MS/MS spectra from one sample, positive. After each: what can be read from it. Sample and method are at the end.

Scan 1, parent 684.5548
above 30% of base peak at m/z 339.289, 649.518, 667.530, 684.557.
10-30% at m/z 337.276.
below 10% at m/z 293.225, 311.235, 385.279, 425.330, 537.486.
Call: Ion C43H74NO5+, likely [M+NH4]+ of C43H70O5; structure open. Likely class: Glycerolipids. Retention time: 7.6 min.
Peak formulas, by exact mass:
684.557 precursor
667.530 C43H71O5+
649.518 C43H69O4+
537.486 C34H65O4+
339.289 C21H39O3+
293.225 C22H29+

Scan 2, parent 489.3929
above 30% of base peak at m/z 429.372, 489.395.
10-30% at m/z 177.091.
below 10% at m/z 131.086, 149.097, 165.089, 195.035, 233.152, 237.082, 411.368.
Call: Ion formula C31H53O4+; adduct and structure open. Retention time: 5.8 min.
Peak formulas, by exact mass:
489.395 precursor
429.372 C29H49O2+
177.091 C11H13O2+
149.097 C10H13O+
131.086 C10H11+

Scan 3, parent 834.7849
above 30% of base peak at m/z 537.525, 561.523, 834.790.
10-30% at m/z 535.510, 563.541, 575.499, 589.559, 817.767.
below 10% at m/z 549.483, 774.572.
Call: Ion C53H104NO5+, likely [M+NH4]+ of C53H100O5; structure open. Retention time: 10.8 min.
Peak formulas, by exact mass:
834.790 precursor
817.767 C53H101O5+
589.559 C39H73O3+
563.541 C37H71O3+
561.523 C37H69O3+
537.525 C35H69O3+
535.510 C35H67O3+

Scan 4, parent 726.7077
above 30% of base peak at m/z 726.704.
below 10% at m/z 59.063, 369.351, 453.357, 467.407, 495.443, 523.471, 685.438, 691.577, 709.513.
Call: Precursor ion composition C49H92NO2+; no structure assigned. Retention time: 8.8 min.
Peak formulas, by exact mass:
369.351 C27H45+

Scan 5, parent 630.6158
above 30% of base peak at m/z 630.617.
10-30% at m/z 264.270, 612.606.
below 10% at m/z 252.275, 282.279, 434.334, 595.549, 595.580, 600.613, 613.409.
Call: Ion formula C42H80NO2+; adduct and structure open. Retention time: 8.6 min.
Peak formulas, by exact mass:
630.617 precursor
612.606 C42H78NO+
282.279 C18H36NO+
264.270 C18H34N+

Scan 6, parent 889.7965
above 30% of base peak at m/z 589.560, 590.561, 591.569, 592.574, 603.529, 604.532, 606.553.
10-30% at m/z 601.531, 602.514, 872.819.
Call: Ion formula C55H105N2O6+; adduct and structure open. Another ion of the same compound would help confirm this. Retention time: 11.1 min.
Peak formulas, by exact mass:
604.532 C38H70NO4+
603.529 C34H71N2O6+
602.514 C38H68NO4+
601.531 C38H69N2O3+
591.569 C39H75O3+
589.560 C39H73O3+

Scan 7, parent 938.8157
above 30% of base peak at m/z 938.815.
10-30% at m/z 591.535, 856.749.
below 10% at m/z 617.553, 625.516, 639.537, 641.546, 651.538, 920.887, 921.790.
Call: Level 3: TG 57:6 | C60H104O6 | [M+NH4]+. Retention time: 10.6 min.
Peak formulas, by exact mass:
938.815 precursor
921.790 C60H105O6+
856.749 C55H100O6+•
651.538 C43H71O4+
639.537 C42H71O4+
625.516 C41H69O4+
617.553 C40H73O4+
591.535 C38H71O4+

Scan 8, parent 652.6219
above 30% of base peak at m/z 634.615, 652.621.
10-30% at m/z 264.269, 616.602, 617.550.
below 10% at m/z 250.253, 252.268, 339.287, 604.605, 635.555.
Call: Ion C41H82NO4+, likely [M+H]+ of C41H81NO4; structure open. Retention time: 8.5 min.
Peak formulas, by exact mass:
652.621 precursor
634.615 C41H80NO3+
616.602 C41H78NO2+
604.605 C40H78NO2+
264.269 C18H34N+
250.253 C17H32N+

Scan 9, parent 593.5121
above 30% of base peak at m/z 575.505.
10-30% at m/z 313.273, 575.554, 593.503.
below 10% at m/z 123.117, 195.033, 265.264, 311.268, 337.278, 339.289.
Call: Ion C37H69O5+, likely [M+H]+ of C37H68O5; structure open. Retention time: 7.7 min.
Peak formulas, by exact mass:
575.505 C37H67O4+
339.289 C21H39O3+
313.273 C19H37O3+

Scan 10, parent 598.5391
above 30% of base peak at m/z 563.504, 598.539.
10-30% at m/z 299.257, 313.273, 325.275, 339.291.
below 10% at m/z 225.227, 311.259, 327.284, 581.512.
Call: Lipid: DG 33:1 (C36H68O5, [M+NH4]+). Retention time: 7.8 min.
Peak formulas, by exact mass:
598.539 precursor
581.512 C36H69O5+
563.504 C36H67O4+
339.291 C21H39O3+
325.275 C20H37O3+
313.273 C19H37O3+
299.257 C18H35O3+

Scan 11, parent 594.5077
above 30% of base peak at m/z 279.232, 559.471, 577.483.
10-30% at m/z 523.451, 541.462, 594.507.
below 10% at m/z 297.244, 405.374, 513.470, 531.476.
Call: Ion C36H68NO5+, likely [M+NH4]+ of C36H64O5; structure open. Retention time: 3.6 min.
Peak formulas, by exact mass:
594.507 precursor
577.483 C36H65O5+
559.471 C36H63O4+
541.462 C36H61O3+
523.451 C36H59O2+
513.470 C35H61O2+
405.374 C27H49O2+
297.244 C18H33O3+
279.232 C18H31O2+

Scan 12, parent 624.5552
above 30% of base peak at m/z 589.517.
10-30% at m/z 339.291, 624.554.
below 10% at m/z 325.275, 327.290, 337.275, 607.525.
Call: Tentative composition C38H74NO5+. Retention time: 8.0 min.
Peak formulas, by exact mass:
624.554 precursor
589.517 C38H69O4+
339.291 C21H39O3+
337.275 C21H37O3+
327.290 C20H39O3+
325.275 C20H37O3+

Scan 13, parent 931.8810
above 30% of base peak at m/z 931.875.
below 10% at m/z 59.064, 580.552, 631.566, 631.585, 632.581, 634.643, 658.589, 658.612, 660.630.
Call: Ion formula C59H115N2O5+; adduct and structure open. Another ion of the same compound would help confirm this. Retention time: 11.3 min.
Peak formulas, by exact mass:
931.875 precursor
660.630 C43H82NO3+
658.612 C43H80NO3+
658.589 C43H78O4+•
631.566 C41H75O4+

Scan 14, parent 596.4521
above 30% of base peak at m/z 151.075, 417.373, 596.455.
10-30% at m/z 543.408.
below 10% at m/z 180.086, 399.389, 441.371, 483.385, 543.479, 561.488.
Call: Ion C34H62NO7+, likely [M+NH4]+ of C34H58O7; structure open. Retention time: 4.8 min.
Peak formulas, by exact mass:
596.455 precursor
543.408 C34H55O5+
417.373 C28H49O2+
151.075 C9H11O2+
Ranked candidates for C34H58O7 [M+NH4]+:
Cc1c(OC2OC(CO)C(O)C(O)C2O)cc2c(c1C)OC(C)(CCCC(C)CCCC(C)CCCC(C)C)CC2 (in silico): 8%
Cc1c(C)c2c(c(C3OC(CO)C(O)C(O)C3O)c1O)CCC(C)(CCCC(C)CCCC(C)CCCC(C)C)O2: 5%
not listed: 87%

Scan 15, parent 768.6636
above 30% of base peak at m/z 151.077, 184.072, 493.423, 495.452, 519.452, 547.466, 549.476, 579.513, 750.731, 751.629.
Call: Unknown. Retention time: 9.6 min.

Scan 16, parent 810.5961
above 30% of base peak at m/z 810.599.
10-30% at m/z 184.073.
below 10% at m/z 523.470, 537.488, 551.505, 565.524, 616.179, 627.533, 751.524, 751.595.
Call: Ion C46H85NO8P+, likely [M+H]+ of C46H84NO8P; structure open. Retention time: 14.5 min.
Peak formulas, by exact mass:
810.599 precursor
751.524 C43H76O8P+
627.533 C41H71O4+
565.524 C39H67NO+•
551.505 C35H67O4+
537.488 C34H65O4+
523.470 C33H63O4+
184.073 C5H15NO4P+

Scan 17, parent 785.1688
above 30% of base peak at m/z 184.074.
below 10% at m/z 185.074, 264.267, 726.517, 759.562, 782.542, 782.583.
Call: No confident match or formula. Retention time: 7.9 min.

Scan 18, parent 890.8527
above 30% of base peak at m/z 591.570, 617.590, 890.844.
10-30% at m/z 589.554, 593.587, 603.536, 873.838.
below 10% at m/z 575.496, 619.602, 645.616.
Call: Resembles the [M+NH4]+ spectrum of TG 56:2 (m/z 932.8641); the precursor differs by -C2H2O. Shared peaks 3, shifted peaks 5. That gives C57H108O5 ([M+NH4]+). Treat the relationship as a lead only. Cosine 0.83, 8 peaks. Retention time: 11.3 min.
Peak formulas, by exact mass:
617.590 C41H77O3+
593.587 C39H77O3+
591.570 C39H75O3+
589.554 C39H73O3+

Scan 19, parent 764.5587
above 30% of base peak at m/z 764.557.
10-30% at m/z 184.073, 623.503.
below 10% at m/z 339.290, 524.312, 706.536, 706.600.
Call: Level 3: PC O-36:6 | C44H78NO7P | [M+H]+. Sum composition; the individual chains are not resolved. Retention time: 6.2 min.
Peak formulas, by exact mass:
764.557 precursor
184.073 C5H15NO4P+

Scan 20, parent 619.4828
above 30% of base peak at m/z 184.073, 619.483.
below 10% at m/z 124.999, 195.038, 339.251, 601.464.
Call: [M+H]+ of SM 28:1;O2, C33H67N2O6P (rule-based lipid annotation). Only the total of carbons and double bonds is known. Retention time: 3.6 min.
Peak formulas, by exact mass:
619.483 precursor
184.073 C5H15NO4P+

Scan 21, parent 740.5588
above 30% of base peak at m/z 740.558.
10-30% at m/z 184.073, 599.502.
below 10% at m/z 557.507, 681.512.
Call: Ion formula C42H79NO7P+; adduct and structure open. Retention time: 6.3 min.
Peak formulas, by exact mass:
740.558 precursor
599.502 C39H67O4+
184.073 C5H15NO4P+

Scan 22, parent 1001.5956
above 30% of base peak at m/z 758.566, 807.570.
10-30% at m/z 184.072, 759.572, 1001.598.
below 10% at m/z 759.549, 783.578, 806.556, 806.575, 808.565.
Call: Unassigned. Retention time: 6.3 min.

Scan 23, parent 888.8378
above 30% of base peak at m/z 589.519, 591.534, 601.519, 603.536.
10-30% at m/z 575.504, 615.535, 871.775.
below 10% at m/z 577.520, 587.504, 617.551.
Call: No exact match. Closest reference: TG O-52:3 ([M+NH4]+ 860.8066), shifted by +28.0313 (+C2H4). (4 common, 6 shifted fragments) Formula C57H106O5, [M+NH4]+. The scaffold is a hypothesis. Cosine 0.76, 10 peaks. Retention time: 10.6 min.
Peak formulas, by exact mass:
617.551 C40H73O4+
591.534 C38H71O4+
589.519 C38H69O4+
575.504 C37H67O4+

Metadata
Organism: Homo sapiens
Method: positive mode
Time: baseline
Clinical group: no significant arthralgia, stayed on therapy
Treatment: before aromatase inhibitor therapy
Material: serum
Dataset: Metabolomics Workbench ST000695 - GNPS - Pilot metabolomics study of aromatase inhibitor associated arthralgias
